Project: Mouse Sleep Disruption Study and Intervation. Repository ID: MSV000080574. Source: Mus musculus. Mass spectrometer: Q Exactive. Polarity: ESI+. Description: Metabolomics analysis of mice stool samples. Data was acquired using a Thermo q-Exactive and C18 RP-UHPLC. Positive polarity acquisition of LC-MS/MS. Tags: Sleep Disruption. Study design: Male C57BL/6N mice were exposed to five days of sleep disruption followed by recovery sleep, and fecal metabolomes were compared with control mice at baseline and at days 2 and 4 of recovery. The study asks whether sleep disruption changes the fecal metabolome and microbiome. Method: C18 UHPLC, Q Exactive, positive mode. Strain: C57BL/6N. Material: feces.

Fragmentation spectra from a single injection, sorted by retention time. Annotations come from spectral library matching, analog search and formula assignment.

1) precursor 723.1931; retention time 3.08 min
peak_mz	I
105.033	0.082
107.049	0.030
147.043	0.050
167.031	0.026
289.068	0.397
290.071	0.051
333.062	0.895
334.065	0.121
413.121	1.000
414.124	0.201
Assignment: Unknown.

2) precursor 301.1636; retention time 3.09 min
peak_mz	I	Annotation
79.054	0.054	C6H7+
81.070	0.065	C6H9+
93.070	0.107	C7H9+
95.085	0.176	C7H11+
107.049	0.119	C7H7O+
107.085	0.122	C8H11+
119.085	0.065	C9H11+
121.101	0.095	C9H13+
135.117	0.422	C10H15+
145.101	0.200	C11H13+
163.112	0.674	C11H15O+
164.115	0.090
181.122	0.141	C11H17O2+
209.117	0.055	C12H17O3+
227.128	1.000	C12H19O4+
228.131	0.143
283.153	0.303	C15H23O5+
284.157	0.060
Assignment: C15H25O6+; most likely C15H24O6 as [M+H]+. No structure assigned.

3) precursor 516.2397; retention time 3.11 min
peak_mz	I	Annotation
57.034	0.048	C3H5O+
69.034	0.048	C4H5O+
71.049	0.503	C4H7O+
83.049	0.066	C5H7O+
85.029	0.679	C4H5O2+
97.028	0.176	C5H5O2+
105.033	1.000	C7H5O+
106.037	0.055
111.044	0.081	C6H7O2+
123.044	0.085	C7H7O2+
127.039	0.133	C6H7O3+
129.055	0.364	C6H9O3+
145.050	0.103	C6H9O4+
147.065	0.075	C6H11O4+
249.075	0.133	C13H13O5+
267.086	0.646	C13H15O6+
268.089	0.092
447.348	0.052
Assignment: C24H38NO11+; most likely C24H34O11 as [M+NH4]+. No structure assigned.

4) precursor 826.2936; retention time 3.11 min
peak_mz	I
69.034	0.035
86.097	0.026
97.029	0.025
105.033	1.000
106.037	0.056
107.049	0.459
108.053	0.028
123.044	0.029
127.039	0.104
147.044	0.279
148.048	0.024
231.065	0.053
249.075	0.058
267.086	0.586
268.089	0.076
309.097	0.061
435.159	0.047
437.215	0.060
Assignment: No annotation.

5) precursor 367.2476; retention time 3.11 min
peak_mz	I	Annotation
67.055	0.290	C5H7+
81.070	0.343	C6H9+
93.070	0.286	C7H9+
95.086	0.361	C7H11+
103.039	0.222
105.034	0.261
107.085	0.247	C8H11+
109.101	0.208	C8H13+
111.081	0.188	C7H11O+
119.086	0.250	C9H11+
121.101	0.199	C9H13+
133.101	0.242	C10H13+
137.096	0.198	C9H13O+
151.112	0.227	C10H15O+
163.112	0.295	C11H15O+
177.127	0.292	C12H17O+
275.200	1.000	C18H27O2+
276.203	0.229
Assignment: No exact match. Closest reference: FA 18:2;O3 ([M+H-H2O]+ 311.2217), shifted by +56.0262 (+C3H4O). That gives C21H35O5+. The formula is firmer than the structure.

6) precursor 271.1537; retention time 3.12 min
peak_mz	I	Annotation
57.034	0.140	C3H5O+
67.055	0.185	C5H7+
69.070	0.066	C5H9+
81.070	0.202	C6H9+
91.054	0.250	C7H7+
93.070	0.127	C7H9+
105.070	0.174	C8H9+
107.085	0.257	C8H11+
109.101	0.506	C8H13+
123.117	0.112	C9H15+
133.101	1.000	C10H13+
134.104	0.121
151.112	0.608	C10H15O+
152.115	0.075
169.122	0.115	C10H17O2+
215.128	0.061	C11H19O4+
253.143	0.090	C14H21O4+
271.154	0.334	C14H23O5+ precursor
Assignment: Ion formula C14H23O5+; adduct and structure open.

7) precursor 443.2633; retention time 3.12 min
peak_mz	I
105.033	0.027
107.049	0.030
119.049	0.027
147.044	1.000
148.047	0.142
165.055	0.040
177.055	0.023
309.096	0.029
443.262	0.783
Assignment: No confident match or formula.

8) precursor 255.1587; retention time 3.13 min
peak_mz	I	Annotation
57.034	0.130	C3H5O+
71.049	1.000	C4H7O+
79.054	0.093	C6H7+
85.029	0.703	C4H5O2+
93.070	0.124	C7H9+
95.086	0.129	C7H11+
97.028	0.152	C5H5O2+
105.033	0.385	C7H5O+
107.049	0.426	C7H7O+
107.085	0.087	C8H11+
121.101	0.102	C9H13+
135.117	0.243	C10H15+
139.112	0.087	C9H15O+
153.127	0.254	C10H17O+
163.112	0.092	C11H15O+
181.122	0.127	C11H17O2+
197.012	0.103
255.159	0.187	C14H23O4+ precursor
Assignment: Ion formula C14H23O4+; adduct and structure open.

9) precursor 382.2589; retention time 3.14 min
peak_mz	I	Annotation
91.054	0.016	C7H7+
95.085	0.011
262.216	0.021	C17H28NO+
290.211	0.388	C18H28NO2+
291.215	0.074
308.221	0.236	C18H30NO3+
309.224	0.050
364.248	0.062	C21H34NO4+
365.248	0.013
382.259	1.000	C21H36NO5+ precursor
Assignment: Best ion formula, uncertain: C21H36NO5+.
Possible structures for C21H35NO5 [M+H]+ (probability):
15% 2,3-dihydroxypropyl 4-(11-hydroxyundecylamino)benzoate, O=C(OCC(O)CO)c1ccc(NCCCCCCCCCCCO)cc1
85% something else

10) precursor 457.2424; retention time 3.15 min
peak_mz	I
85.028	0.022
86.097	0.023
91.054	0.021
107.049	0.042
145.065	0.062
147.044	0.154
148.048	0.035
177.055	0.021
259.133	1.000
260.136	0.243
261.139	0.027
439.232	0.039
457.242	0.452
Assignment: No confident match or formula.

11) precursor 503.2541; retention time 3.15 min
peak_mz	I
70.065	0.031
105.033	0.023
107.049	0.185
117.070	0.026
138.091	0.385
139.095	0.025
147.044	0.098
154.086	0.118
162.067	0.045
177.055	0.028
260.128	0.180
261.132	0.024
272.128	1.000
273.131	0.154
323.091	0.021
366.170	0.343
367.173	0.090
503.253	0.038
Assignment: Unknown.

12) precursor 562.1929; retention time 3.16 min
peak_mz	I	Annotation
69.034	0.050	C4H5O+
70.065	0.036
85.028	0.063	C4H5O2+
86.096	0.054
91.054	0.044	C7H7+
105.034	0.347	C7H5O+
107.049	0.331	C7H7O+
121.028	1.000	C7H5O2+
122.032	0.064
123.044	0.059	C7H7O2+
127.039	0.112	C6H7O3+
139.039	0.053	C7H7O3+
147.044	0.155	C9H7O2+
177.055	0.040
192.102	0.044	C11H14NO2+
265.070	0.084	C13H13O6+
267.087	0.073	C13H15O6+
283.081	0.226	C13H15O7+
Assignment: C27H32NO12+; most likely C27H28O12 as [M+NH4]+. No structure assigned.

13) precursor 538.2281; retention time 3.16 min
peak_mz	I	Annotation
57.034	0.046	C3H5O+
71.049	0.473	C4H7O+
83.049	0.088	C5H7O+
85.028	0.605	C4H5O2+
91.054	0.039
97.028	0.168	C5H5O2+
105.033	1.000	C7H5O+
106.037	0.070
111.044	0.090	C6H7O2+
123.044	0.081	C7H7O2+
127.039	0.109	C6H7O3+
129.055	0.313	C6H9O3+
145.049	0.098	C6H9O4+
147.065	0.077	C6H11O4+
164.092	0.046	C6H14NO4+
249.076	0.139	C13H13O5+
267.086	0.643	C13H15O6+
268.089	0.092
Assignment: C26H36NO11+; most likely C26H32O11 as [M+NH4]+. No structure assigned.

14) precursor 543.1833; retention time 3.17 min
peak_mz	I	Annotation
69.034	0.027	C4H5O+
70.066	0.027
85.029	0.028	C4H5O2+
86.097	0.041
89.060	0.041	C4H9O2+
91.054	0.026	C7H7+
97.028	0.025	C5H5O2+
105.033	0.124	C7H5O+
107.049	0.462	C7H7O+
108.052	0.145
109.055	0.024
123.044	0.023	C7H7O2+
147.044	0.044	C9H7O2+
150.059	0.028
271.077	0.022	C10H16NaO7+
397.126	0.099	C20H22NaO7+
398.130	0.022
543.183	1.000	C26H32NaO11+ precursor
Assignment: C26H32NaO11+; most likely C26H32O11 as [M+Na]+. No structure assigned.

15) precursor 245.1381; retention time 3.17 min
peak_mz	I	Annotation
55.055	0.206	C4H7+
57.034	0.145	C3H5O+
67.055	0.162	C5H7+
79.054	0.102	C6H7+
81.070	0.092	C6H9+
83.086	0.249	C6H11+
97.101	0.823	C7H13+
107.086	0.239	C8H11+
125.096	1.000	C8H13O+
126.099	0.100
135.080	0.097	C9H11O+
153.091	0.096	C9H13O2+
155.107	0.124	C9H15O2+
171.102	0.183	C9H15O3+
189.112	0.769	C9H17O4+
211.133	0.081
227.128	0.478	C12H19O4+
245.138	0.673	C12H21O5+ precursor
Assignment: Ion formula C12H21O5+; adduct and structure open.

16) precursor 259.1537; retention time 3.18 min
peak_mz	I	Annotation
55.055	0.142	C4H7+
57.034	0.108	C3H5O+
67.055	0.107	C5H7+
79.054	0.078	C6H7+
83.086	0.188	C6H11+
91.054	0.055	C7H7+
93.070	0.065	C7H9+
97.101	0.715	C7H13+
98.104	0.060
107.086	0.254	C8H11+
125.096	1.000	C8H13O+
126.099	0.090
135.080	0.179	C9H11O+
153.091	0.152	C9H13O2+
171.102	0.162	C9H15O3+
189.112	0.349	C9H17O4+
203.128	0.361	C10H19O4+
259.154	0.375	C13H23O5+ precursor
Assignment: Ion formula C13H23O5+; adduct and structure open. Possibly formed in the source.

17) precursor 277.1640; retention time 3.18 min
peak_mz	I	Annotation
55.055	0.120	C4H7+
67.055	0.085	C5H7+
83.086	0.160	C6H11+
93.070	0.063	C7H9+
97.101	0.665	C7H13+
107.085	0.256	C8H11+
125.096	1.000	C8H13O+
126.099	0.090
135.080	0.202	C9H11O+
153.091	0.178
157.122	0.071	C9H17O2+
171.101	0.108	C9H15O3+
189.112	0.289	C9H17O4+
203.128	0.515
204.131	0.065
227.128	0.180
259.154	0.417	C13H23O5+
260.157	0.071
Assignment: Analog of Azelaic acid (O=C(O)CCCCCCCC(=O)O); mass difference +88.0524, +C4H8O2. Formula C13H24O6, [M+H]+. Treat the relationship as a lead only.

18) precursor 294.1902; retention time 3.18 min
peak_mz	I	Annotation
55.055	0.077	C4H7+
67.055	0.074	C5H7+
83.086	0.130	C6H11+
93.070	0.071	C7H9+
97.101	0.516	C7H13+
107.085	0.224	C8H11+
125.096	0.931	C8H13O+
126.099	0.088
135.080	0.198	C9H11O+
153.091	0.184	C9H13O2+
157.122	0.071	C9H17O2+
171.102	0.117
189.112	0.325	C9H17O4+
203.128	0.733	C10H19O4+
204.131	0.091
227.128	0.203	C12H19O4+
259.154	1.000	C13H23O5+
260.157	0.176
Assignment: C13H28NO6+; most likely C13H24O6 as [M+NH4]+. No structure assigned.
Possible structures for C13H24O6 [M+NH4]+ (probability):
9% 9-O-(2,3-dihydroxypropyl) 1-O-methyl nonanedioate, COC(=O)CCCCCCCC(=O)OCC(O)CO (in silico)
3% COC(=O)CCCCCCCC(=O)OC(CO)CO (in silico)
88% something else

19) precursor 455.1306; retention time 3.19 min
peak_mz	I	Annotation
85.028	0.022	C4H5O2+
91.054	0.142	C7H7+
92.057	0.015
107.049	0.234	C7H7O+
108.053	0.016
123.044	0.040	C7H7O2+
129.031	0.237	C7H6NaO+
130.034	0.018
145.026	0.038	C7H6NaO2+
147.044	0.060	C9H7O2+
177.054	0.021	C10H9O3+
185.042	0.201	C6H10NaO5+
187.036	0.116	C9H8NaO3+
259.132	0.169	C16H19O3+
291.084	0.024	C13H16NaO6+
293.077	0.025	C16H14NaO4+
411.141	0.028	C21H24NaO7+
455.131	1.000	C22H24NaO9+ precursor
Assignment: C22H24NaO9+; most likely C22H24O9 as [M+Na]+. No structure assigned.
Possible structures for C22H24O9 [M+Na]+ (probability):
38% Populoside b, O=C(C=Cc1ccc(O)cc1)OCc1ccccc1OC1OC(CO)C(O)C(O)C1O
62% something else

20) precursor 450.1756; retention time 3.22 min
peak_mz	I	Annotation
107.049	1.000	C7H7O+
108.052	0.073
123.044	0.351
124.047	0.025
131.049	0.023	C9H7O+
133.065	0.065	C9H9O+
147.044	0.037	C9H7O2+
149.060	0.047	C9H9O2+
159.044	0.021
177.055	0.249	C10H9O3+
178.058	0.027
193.049	0.040	C10H9O4+
253.086	0.030	C16H13O3+
Assignment: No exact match. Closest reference: 2-(beta-D-Glucopyranosyloxy)benzyl (2E)-3-(3,4-dihydroxyphenyl)acrylate, O=C(C=Cc1ccc(O)c(O)c1)OCc1ccccc1OC1OC(CO)C(O)C(O)C1O ([M+NH4]+ 466.1708), shifted by -15.9949 (-O). So [M+NH4]+ of C22H24O9. Likely change: one oxygen fewer (a deoxy form). The link is tentative.

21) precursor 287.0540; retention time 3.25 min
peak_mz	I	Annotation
107.049	0.025
119.049	0.065	C8H7O+
123.044	0.035
147.044	0.719	C9H7O2+
148.047	0.071
167.034	1.000	C8H7O4+
168.037	0.088
185.044	0.043
287.054	0.987	C15H11O6+ precursor
Assignment: Ion formula C15H11O6+; adduct and structure open. Possibly formed in the source.

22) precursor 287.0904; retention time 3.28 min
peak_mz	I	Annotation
107.049	0.020	C7H7O+
119.049	0.062	C8H7O+
123.044	0.031	C7H7O2+
147.044	0.683	C9H7O2+
148.047	0.068
167.034	1.000	C8H7O4+
168.037	0.091
185.044	0.028
287.090	0.865	C16H15O5+ precursor
Assignment: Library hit: Sakuranetin; C16H14O5; [M+H]+; c12c(O)cc(OC)cc1OC(c1ccc(O)cc1)CC2=O.

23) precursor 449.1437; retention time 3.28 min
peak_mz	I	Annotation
85.028	0.039	C4H5O2+
107.049	0.024	C7H7O+
147.044	0.327	C9H7O2+
148.047	0.028
167.034	0.432	C8H7O4+
168.037	0.036
287.091	1.000	C16H15O5+
288.094	0.179
Assignment: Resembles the [M+H]+ spectrum of naringenin-7-O-glucoside (O=C1CC(c2ccc(O)cc2)Oc2cc(OC3OC(CO)C(O)C(O)C3O)cc(O)c21, m/z 435.1286); the precursor differs by +CH2. That gives C22H24O10 ([M+H]+). Likely change: one more CH2 (methylated form or homolog).

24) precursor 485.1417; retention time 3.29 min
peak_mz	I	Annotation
67.055	0.024	C5H7+
81.070	0.023	C6H9+
107.049	0.231	C7H7O+
109.101	0.026	C8H13+
129.031	0.217	C7H6NaO+
140.068	0.118
147.044	0.476	C9H7O2+
148.048	0.047
155.010	0.030
177.055	0.037	C10H9O3+
185.042	0.143	C6H10NaO5+
217.047	0.142	C10H10NaO4+
229.143	0.037	C12H21O4+
277.216	0.024
291.085	0.033
309.109	0.025	C17H18NaO4+
441.151	0.027	C22H26NaO8+
485.141	1.000	C23H26NaO10+ precursor
Assignment: C23H26NaO10+; most likely C23H26O10 as [M+Na]+. No structure assigned.
Possible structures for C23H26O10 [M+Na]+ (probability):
10% Populoside c, COc1cc(C=CC(=O)OCc2ccccc2OC2OC(CO)C(O)C(O)C2O)ccc1O
90% something else

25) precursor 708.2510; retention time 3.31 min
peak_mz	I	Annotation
69.034	0.048	C4H5O+
97.028	0.025
105.033	1.000	C7H5O+
106.037	0.061
107.049	0.827	C7H7O+
108.052	0.051
123.044	0.020
127.039	0.112	C6H7O3+
145.049	0.022
231.065	0.053	C13H11O4+
249.075	0.061	C13H13O5+
267.086	0.384	C13H15O6+
268.089	0.050
Assignment: C33H42NO16+; most likely C33H38O16 as [M+NH4]+. No structure assigned.

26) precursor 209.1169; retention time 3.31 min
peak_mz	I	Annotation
55.055	0.161	C4H7+
67.055	0.216	C5H7+
69.070	0.142	C5H9+
79.054	0.445	C6H7+
81.070	0.361	C6H9+
83.086	0.215
93.070	0.724	C7H9+
95.049	0.129	C6H7O+
95.085	0.874	C7H11+
107.049	0.201	C7H7O+
107.085	0.586	C8H11+
117.070	0.195	C9H9+
119.085	0.212	C9H11+
121.065	0.145	C8H9O+
121.101	0.236	C9H13+
135.117	1.000	C10H15+
145.101	0.650	C11H13+
163.112	0.829	C11H15O+
Assignment: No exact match. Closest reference: Dihydroactinidiolide, CC1(C)CCCC2(C)OC(=O)C=C12 ([M+H]+ 181.1223), shifted by +27.9949 (+CO). That gives C12H16O3 ([M+H]+). The link is tentative.

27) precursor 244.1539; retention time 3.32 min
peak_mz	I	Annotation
79.054	0.026
81.070	0.030
83.086	0.028
91.054	0.029
93.070	0.044	C7H9+
95.085	0.078	C7H11+
107.085	0.051	C8H11+
119.085	0.029
121.101	0.044	C9H13+
125.096	0.030
135.117	0.196	C10H15+
145.101	0.083	C11H13+
163.112	0.347	C11H15O+
164.115	0.048
181.122	0.085	C11H17O2+
209.117	0.053	C12H17O3+
227.128	1.000	C12H19O4+
228.131	0.155
Assignment: Ion formula C12H22NO4+; adduct and structure open.

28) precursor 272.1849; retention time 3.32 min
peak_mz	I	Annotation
57.034	0.321	C3H5O+
67.055	0.370	C5H7+
69.070	0.348	C5H9+
81.070	0.403	C6H9+
91.054	0.447	C7H7+
93.070	0.425	C7H9+
105.070	0.287	C8H9+
107.049	0.543	C7H7O+
107.086	0.519	C8H11+
109.101	0.701	C8H13+
133.101	1.000	C10H13+
135.117	0.741	C10H15+
147.044	0.418	C9H7O2+
151.112	0.490	C10H15O+
153.127	0.261	C10H17O+
163.112	0.264	C11H15O+
217.143	0.279	C11H21O4+
227.128	0.448	C12H19O4+
Assignment: Ion formula C14H26NO4+; adduct and structure open.

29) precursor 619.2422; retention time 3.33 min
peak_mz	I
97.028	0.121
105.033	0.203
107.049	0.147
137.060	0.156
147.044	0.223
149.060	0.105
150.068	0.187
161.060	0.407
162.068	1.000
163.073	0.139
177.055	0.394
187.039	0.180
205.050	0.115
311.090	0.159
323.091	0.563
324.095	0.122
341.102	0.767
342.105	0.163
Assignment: No annotation.
